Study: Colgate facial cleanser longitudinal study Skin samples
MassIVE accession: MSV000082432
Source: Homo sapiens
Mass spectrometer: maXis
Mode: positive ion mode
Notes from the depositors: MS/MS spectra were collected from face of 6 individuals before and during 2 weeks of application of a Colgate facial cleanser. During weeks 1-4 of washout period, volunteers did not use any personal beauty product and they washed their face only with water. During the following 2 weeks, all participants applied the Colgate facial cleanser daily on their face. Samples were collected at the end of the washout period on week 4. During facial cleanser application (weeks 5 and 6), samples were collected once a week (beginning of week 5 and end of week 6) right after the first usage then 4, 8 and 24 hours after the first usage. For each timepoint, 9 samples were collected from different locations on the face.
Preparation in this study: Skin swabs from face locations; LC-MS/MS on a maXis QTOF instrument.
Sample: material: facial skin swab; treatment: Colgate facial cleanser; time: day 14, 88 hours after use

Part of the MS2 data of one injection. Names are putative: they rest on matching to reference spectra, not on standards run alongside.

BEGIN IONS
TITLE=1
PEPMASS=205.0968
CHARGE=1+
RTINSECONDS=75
205.0954 30 C11H13N2O2+ (precursor)
189.0733 7
188.0698 100 C11H10NO2+ (NH3 lost)
159.0902 6 C10H11N2+ (CH2O2 lost)
147.0634 3
146.0593 12 C9H8NO+ (C2H5NO lost)
144.0801 3 C10H10N+ (CH3NO2 lost)
END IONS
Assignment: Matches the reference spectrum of Tryptophan. Formula C11H12N2O2, ion [M+H]+, structure NC(Cc1c[nH]c2ccccc12)C(=O)O. Could also be O=C(O)CNCc1c[nH]c2ccccc12.

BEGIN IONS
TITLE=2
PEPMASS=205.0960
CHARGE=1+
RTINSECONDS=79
205.0995 30
189.0746 6
188.0709 100 C11H10NO2+ (NH3 lost)
170.0634 6
159.0924 8 C10H11N2+ (CH2O2 lost)
146.0600 12 C9H8NO+ (C2H5NO lost)
144.0803 3 C10H10N+ (CH3NO2 lost)
END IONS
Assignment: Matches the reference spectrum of Tryptophan. Formula C11H12N2O2, ion [M+H]+, structure NC(Cc1c[nH]c2ccccc12)C(=O)O. Alternative with the same formula: O=C(O)CNCc1c[nH]c2ccccc12.

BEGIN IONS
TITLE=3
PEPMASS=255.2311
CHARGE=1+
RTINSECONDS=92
255.2310 41 C16H31O2+ (precursor)
238.2299 16
237.2220 100 C16H29O+ (H2O lost)
220.2125 21
219.2111 17 C16H27+ (2 H2O lost)
208.1016 12
197.1918 14
181.1552 14
177.1666 10
171.1351 10
143.1076 16 C8H15O2+
137.1354 10
111.0791 11 C7H11O+
107.0836 12
END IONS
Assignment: C16H31O2+; most likely C16H30O2 as [M+H]+. No structure assigned. (p = 0.91).
Ranked candidates for C16H30O2 [M+H]+: 5-Dodecyldihydro-2(3H)-furanone, CCCCCCCCCCCCC1CCC(=O)O1 18% | other 82%

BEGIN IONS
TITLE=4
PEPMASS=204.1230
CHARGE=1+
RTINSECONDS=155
204.1223 55 C9H18NO4+ (precursor)
188.2360 4
186.1120 25 C9H16NO3+ (H2O lost)
159.1261 13
158.1168 100 C8H16NO2+ (CH2O2 lost)
132.0987 11
END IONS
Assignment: The ion is C9H18NO4+. Likely class: Carboxylic acids and derivatives. (p = 0.92)

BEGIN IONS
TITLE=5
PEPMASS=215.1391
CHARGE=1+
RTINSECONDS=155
215.1356 33
198.1238 5
197.1280 46 C10H17N2O2+ (H2O lost)
172.1319 100 C9H18NO2+ (HNCO lost)
170.0483 10
155.1207 14
154.1223 33 C9H16NO+ (CH3NO2 lost)
137.0976 15
END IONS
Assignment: C10H19N2O3+; most likely C10H18N2O3 as [M+H]+. No structure assigned. (p = 0.98).
Ranked candidates for C10H18N2O3 [M+H]+: Dethiobiotin, CC1NC(=O)NC1CCCCCC(=O)O 39% | 2-[1-[(carbamoylamino)methyl]cyclohexyl]acetic acid, NC(=O)NCC1(CC(=O)O)CCCCC1 16% | other 45%

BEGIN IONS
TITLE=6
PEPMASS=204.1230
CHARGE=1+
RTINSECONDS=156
204.1225 59 C9H18NO4+ (precursor)
186.1130 26 C9H16NO3+ (H2O lost)
159.1212 11
159.0557 3
158.1170 100 C8H16NO2+ (CH2O2 lost)
132.1021 7 C6H14NO2+ (C3H4O2 lost)
87.1037 3
END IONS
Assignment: The ion is C9H18NO4+. (p = 0.92)

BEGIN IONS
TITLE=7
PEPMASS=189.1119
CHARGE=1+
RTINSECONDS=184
189.1132 100 C9H17O4+ (precursor)
171.1036 7
125.0953 7 C8H13O+ (CH2O2 + H2O lost)
111.0790 6 C7H11O+ (C2H6O3 lost)
97.9887 5
97.1011 20 C7H13+ (C2H4O4 lost)
END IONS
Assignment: C9H17O4+; most likely C9H16O4 as [M+H]+. No structure assigned. (p = 0.98).
Ranked candidates for C9H16O4 [M+H]+: Azelaic acid, O=C(O)CCCCCCCC(=O)O 19% | other 81%

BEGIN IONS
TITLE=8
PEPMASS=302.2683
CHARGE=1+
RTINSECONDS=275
302.2692 23 C17H36NO3+ (precursor)
285.2560 4
284.2582 27 C17H34NO2+ (H2O lost)
267.2468 11
266.2466 100 C17H32NO+ (2 H2O lost)
264.2307 7
236.2375 15 C16H30N+ (CH6O3 lost)
183.1746 4 C12H23O+
END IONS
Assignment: The ion is C17H36NO3+. (p = 1.00)

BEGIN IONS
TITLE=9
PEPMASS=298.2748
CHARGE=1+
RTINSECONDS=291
298.2743 65 C18H36NO2+ (precursor)
281.2691 30
280.2625 100 C18H34NO+ (H2O lost)
278.2476 9
263.2310 5
262.2544 10 C18H32N+ (2 H2O lost)
251.2419 4
250.2541 14 C17H32N+ (CH4O2 lost)
239.2441 5
239.2202 5
238.2206 7
178.1706 4
127.0985 4
111.1169 4 C8H15+
END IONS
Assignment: The ion is C18H36NO2+. (p = 1.00)

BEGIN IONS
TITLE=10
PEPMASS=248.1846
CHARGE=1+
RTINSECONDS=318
231.1602 100 C12H23O4+ (NH3 lost)
217.1460 50
203.1289 84 C10H19O4+ (C2H7N lost)
175.0669 30
125.1129 6
125.0914 8
124.0893 46
113.0598 27 C6H9O2+
97.1037 41
END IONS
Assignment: The ion is C12H26NO4+. Another ion of the same compound would help confirm this. (p = 0.94)

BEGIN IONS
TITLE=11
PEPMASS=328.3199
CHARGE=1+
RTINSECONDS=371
328.3190 31 C20H42NO2+ (precursor)
311.3126 33
310.3106 100 C20H40NO+ (H2O lost)
303.1667 4
294.2912 4
293.1049 4
289.1504 8
280.2989 10 C19H38N+ (CH4O2 lost)
261.2236 7
213.0566 4
194.1989 7
175.1515 6
106.0523 6
91.0552 6 C7H7+
END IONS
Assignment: The ion is C20H42NO2+. (p = 0.96).
Ranked candidates for C20H41NO2 [M+H]+: N,N-Dimethylsphingosine, CCCCCCCCCCCCCC=CC(O)C(CO)N(C)C 17% | NAE 18:0, CCCCCCCCCCCCCCCCCC(=O)NCCO 5% | other 78%

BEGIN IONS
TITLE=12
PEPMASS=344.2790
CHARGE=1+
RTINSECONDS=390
344.2807 39 C19H38NO4+ (precursor)
327.2602 5
326.3256 5
325.3334 8
324.3300 12
293.2169 4
217.1494 6
171.1476 8
119.0827 5
109.1031 13
107.0511 7
106.0503 100 C3H8NO3+
99.0827 11
95.0846 8 C7H11+
END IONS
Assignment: The ion is C19H38NO4+. Likely class: Carboxylic acids and derivatives. (p = 0.98)

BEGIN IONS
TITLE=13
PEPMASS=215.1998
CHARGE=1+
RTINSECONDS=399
215.2015 100 C13H27O2+ (precursor)
197.1508 5
163.1287 10
131.1054 15 C7H15O2+ (C6H12 lost)
121.0637 9
103.0757 7 C5H11O2+
97.1041 8
95.0843 15 C7H11+
END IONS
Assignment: C13H27O2+; most likely C13H26O2 as [M+H]+. No structure assigned. (p = 0.95).
Ranked candidates for C13H26O2 [M+H]+: Decanal propyleneglycol acetal, CCCCCCCCCC1OCC(C)O1 30% | Undecyl acetate, CCCCCCCCCCCOC(C)=O 5% | hexyl heptanoate, CCCCCCOC(=O)CCCCCC 4% | other 61%

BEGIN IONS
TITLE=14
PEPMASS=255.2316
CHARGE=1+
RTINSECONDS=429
255.2319 64 C16H31O2+ (precursor)
238.2247 17
237.2198 100 C16H29O+ (H2O lost)
219.2109 64 C16H27+ (2 H2O lost)
199.1704 12 C12H23O2+ (C4H8 lost)
185.1554 23
171.1382 15 C10H19O2+ (C6H12 lost)
167.1418 16 C11H19O+ (C5H12O lost)
163.1476 8
157.1201 10
143.1068 14 C8H15O2+
139.1111 8 C9H15O+
125.0981 11
97.1003 8 C7H13+
END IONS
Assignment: The ion is C16H31O2+. (p = 1.00)

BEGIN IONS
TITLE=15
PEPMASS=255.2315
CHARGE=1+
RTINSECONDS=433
255.2316 48 C16H31O2+ (precursor)
238.2244 15
237.2219 100 C16H29O+ (H2O lost)
220.2136 10
219.2106 57 C16H27+ (2 H2O lost)
171.1377 11 C10H19O2+ (C6H12 lost)
167.1417 14 C11H19O+ (C5H12O lost)
163.1471 13
143.1077 9 C8H15O2+
139.1119 11 C9H15O+
135.1177 10 C10H15+
125.0963 9 C8H13O+
121.1011 9 C9H13+
97.1018 9 C7H13+
END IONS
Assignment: The ion is C16H31O2+. (p = 1.00)

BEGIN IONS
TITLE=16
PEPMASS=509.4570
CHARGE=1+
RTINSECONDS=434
473.4299 5
257.2354 4
256.2346 19
255.2311 100 C16H31O2+
238.2243 12
237.2214 66 C16H29O+
219.2073 17
199.1679 5 C12H23O2+
171.1394 4
163.1494 5
139.1114 5 C9H15O+
135.1136 5
123.1167 6 C9H15+
97.0984 6
END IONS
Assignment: The ion is C32H61O4+. Another ion of the same compound would help confirm this. (p = 0.93)

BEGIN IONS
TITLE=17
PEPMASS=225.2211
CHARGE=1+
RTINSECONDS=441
225.2233 27 C15H29O+ (precursor)
207.2212 9
151.1466 12 C11H19+ (C4H10O lost)
137.1321 19 C10H17+ (C5H12O lost)
126.1385 11
123.1178 18 C9H15+
111.1164 23 C8H15+
109.1028 22
99.1197 10
97.1004 16 C7H13+
95.0860 100 C7H11+
85.1011 41 C6H13+
83.0843 25 C6H11+
81.0700 29 C6H9+
END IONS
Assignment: The ion is C15H29O+. (p = 1.00)

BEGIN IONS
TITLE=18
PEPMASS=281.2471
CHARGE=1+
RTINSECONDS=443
281.2505 37
264.2459 37
263.2368 100 C18H31O+ (H2O lost)
245.2258 37 C18H29+ (2 H2O lost)
219.2127 18
217.1921 13
207.1726 19 C14H23O+ (C4H10O lost)
197.1547 18 C12H21O2+ (C6H12 lost)
179.1777 16 C13H23+
169.1204 13
163.1490 13 C12H19+
125.1334 16 C9H17+
97.1044 18
83.0887 23
END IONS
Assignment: The ion is C18H33O2+. (p = 1.00)

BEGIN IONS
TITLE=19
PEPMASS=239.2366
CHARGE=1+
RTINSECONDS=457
239.2379 48 C16H31O+ (precursor)
223.1689 13
209.1846 6
175.1419 16
139.1543 13
115.9628 13
114.1236 12
113.1368 4
109.1003 60 C8H13+
105.0583 8
97.1028 41
95.0860 100 C7H11+
85.1018 26 C6H13+
83.0846 76 C6H11+
END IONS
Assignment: The ion is C16H31O+. (p = 0.97).
Ranked candidates: Palmitic acid, CCCCCCCCCCCCCCCC(=O)O as [M+H-H2O]+ 13% | Muscone, CC1CCCCCCCCCCCCC(=O)C1 as [M+H]+ 7% | 4-hydroxyhexadecan-2-one, CCCCCCCCCCCCC(O)CC(C)=O as [M+H-H2O]+ 3% | 5-hydroxyhexadecan-3-one, CCCCCCCCCCCC(O)CC(=O)CC as [M+H-H2O]+ 3% | other 74%

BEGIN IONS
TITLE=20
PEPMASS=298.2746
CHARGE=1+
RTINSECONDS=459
298.2706 4 C18H36NO2+ (precursor)
275.2584 12
258.2510 13
257.2484 100 C16H33O2+ (C2H3N lost)
240.2427 7
239.2368 39 C16H31O+ (C2H5NO lost)
95.0873 6
END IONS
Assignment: The ion is C18H36NO2+. (p = 0.95)

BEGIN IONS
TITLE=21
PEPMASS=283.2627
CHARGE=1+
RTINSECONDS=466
283.2614 35 C18H35O2+ (precursor)
266.2548 31
265.2512 100 C18H33O+ (H2O lost)
247.2411 59 C18H31+ (2 H2O lost)
227.1978 15
199.1655 19
185.1531 22 C11H21O2+ (C7H14 lost)
171.1382 20 C10H19O2+
167.1434 15 C11H19O+
149.1332 16 C11H17+
143.1049 19
135.1163 26 C10H15+
97.0997 23 C7H13+
95.0883 15
END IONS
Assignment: The ion is C18H35O2+. (p = 1.00)

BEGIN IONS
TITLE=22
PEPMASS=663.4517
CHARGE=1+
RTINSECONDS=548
663.4514 100 C42H64O4P+ (precursor)
608.3914 14
607.3887 32 C38H56O4P+ (C4H8 lost)
552.3335 9
551.3244 48 C34H48O4P+
496.2646 8
495.2646 44 C30H40O4P+
440.2090 7
439.2003 35 C26H32O4P+
383.1437 24
327.0764 14 C18H16O4P+
307.0992 6
251.0460 8
117.0901 6
END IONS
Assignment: Level 3: C42H63O4P | [M+H]+ | Tris(2,4-di-tert-butylphenyl)phosphate or isomer | CC(C)(C)c1ccc(OP(=O)(Oc2ccc(C(C)(C)C)cc2C(C)(C)C)Oc2ccc(C(C)(C)C)cc2C(C)(C)C)c(C(C)(C)C)c1

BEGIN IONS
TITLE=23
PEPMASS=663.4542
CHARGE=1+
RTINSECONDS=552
663.4520 100 C42H64O4P+ (precursor)
608.3873 10
607.3878 38 C38H56O4P+ (C4H8 lost)
552.3323 14
551.3277 36 C34H48O4P+
496.2698 26
495.2629 84 C30H40O4P+
440.2039 20
439.2010 55 C26H32O4P+
384.1431 12
383.1408 39 C22H24O4P+
328.0829 7
327.0767 40 C18H16O4P+
307.1128 5
END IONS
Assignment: Putatively Tris(2,4-di-tert-butylphenyl)phosphate (C42H63O4P, [M+H]+): CC(C)(C)c1ccc(OP(=O)(Oc2ccc(C(C)(C)C)cc2C(C)(C)C)Oc2ccc(C(C)(C)C)cc2C(C)(C)C)c(C(C)(C)C)c1

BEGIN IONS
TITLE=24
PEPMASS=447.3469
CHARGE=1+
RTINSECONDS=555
445.2523 15
359.0321 10
353.2400 8
225.0413 7
184.0378 9
181.0488 7 C9H9O4+
167.0315 42
151.0345 13
150.0327 8
149.0235 100 C8H5O3+
147.9848 9
141.1563 8
135.0802 7 C9H11O+
111.0747 9
END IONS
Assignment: The ion is C28H47O4+. (p = 0.98)

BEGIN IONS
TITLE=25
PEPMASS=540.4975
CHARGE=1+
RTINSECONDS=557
524.5050 19
523.4897 33
522.4897 92 C33H64NO3+ (H2O lost)
505.4837 19
504.4769 19 C33H62NO2+ (2 H2O lost)
282.2811 12
272.2574 9 C16H34NO2+
268.2623 33 C17H34NO+
252.2466 11
251.2589 29
250.2508 100 C17H32N+
238.2527 28 C16H32N+
236.2375 10 C16H30N+
117.0939 8
END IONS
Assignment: The ion is C33H66NO4+. (p = 1.00)

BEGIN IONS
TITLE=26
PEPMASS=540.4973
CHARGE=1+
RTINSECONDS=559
523.4946 57
522.4865 100 C33H64NO3+ (H2O lost)
504.4753 33 C33H62NO2+ (2 H2O lost)
298.2268 12
283.2760 17
282.2777 23 C18H36NO+
281.2947 16
281.2489 14 C18H33O2+
268.2650 27 C17H34NO+
264.2610 13
251.2496 16
250.2525 99 C17H32N+
238.2581 12
113.1357 16
END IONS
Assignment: The ion is C33H66NO4+. (p = 1.00)

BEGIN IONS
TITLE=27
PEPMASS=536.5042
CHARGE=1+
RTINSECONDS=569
536.5004 9 C34H66NO3+ (precursor)
520.3213 10
519.5015 37
518.4953 29 C34H64NO2+ (H2O lost)
501.4731 8
489.7953 9
299.3022 19
282.2757 18
278.2801 13
265.2728 19
264.2680 100 C18H34N+
261.1801 9
251.2517 11
247.2411 11 C18H31+
END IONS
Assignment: Cer 18:1;O2/16:1, C34H65NO3, [M+H]+; ceramide by its class-specific fragments. Double-bond positions are not determined.

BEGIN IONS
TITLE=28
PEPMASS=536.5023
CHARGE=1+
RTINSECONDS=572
536.4994 41 C34H66NO3+ (precursor)
534.4847 13
519.4874 43
518.4886 71 C34H64NO2+ (H2O lost)
501.4838 11
500.4872 12
489.8037 19
299.3097 26
282.2816 40
281.2935 14
265.2782 18
264.2665 100 C18H34N+
250.2577 15
125.0278 11
END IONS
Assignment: Head-group and chain ions give ceramide: Cer 18:1;O2/16:1, C34H65NO3, [M+H]+.

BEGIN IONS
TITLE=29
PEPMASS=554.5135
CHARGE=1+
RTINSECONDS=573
538.5128 11
537.5074 54
536.5041 100 C34H66NO3+ (H2O lost)
519.5035 6
518.4930 20 C34H64NO2+ (2 H2O lost)
507.4961 6
506.4993 9
283.2581 9
282.2780 21 C18H36NO+
265.2682 25
264.2669 74 C18H34N+
252.2662 24 C17H34N+
238.2559 6
236.2393 8
END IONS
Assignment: C34H68NO4+; most likely C34H67NO4 as [M+H]+. No structure assigned. (p = 0.96)

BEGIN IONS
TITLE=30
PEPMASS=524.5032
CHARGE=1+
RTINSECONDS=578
507.4976 31
506.4906 66 C33H64NO2+ (H2O lost)
465.3781 12
283.2591 9
282.2725 18
281.2534 9
278.2805 23
268.2634 21 C17H34NO+
264.2674 48 C18H34N+
252.2662 17 C17H34N+
251.2548 20
250.2531 100 C17H32N+
238.2451 10
124.0866 11
END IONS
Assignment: C33H66NO3+; most likely C33H65NO3 as [M+H]+. No structure assigned. (p = 0.94)

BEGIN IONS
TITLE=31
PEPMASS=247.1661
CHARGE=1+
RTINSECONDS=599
247.1645 57 C12H19N6+ (precursor)
231.1187 6
207.1401 6
165.1119 11 C8H13N4+ (C4H6N2 lost)
125.0930 10
124.0867 100 C6H10N3+
111.0943 6
END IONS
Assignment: The ion is C12H19N6+. (p = 0.92)
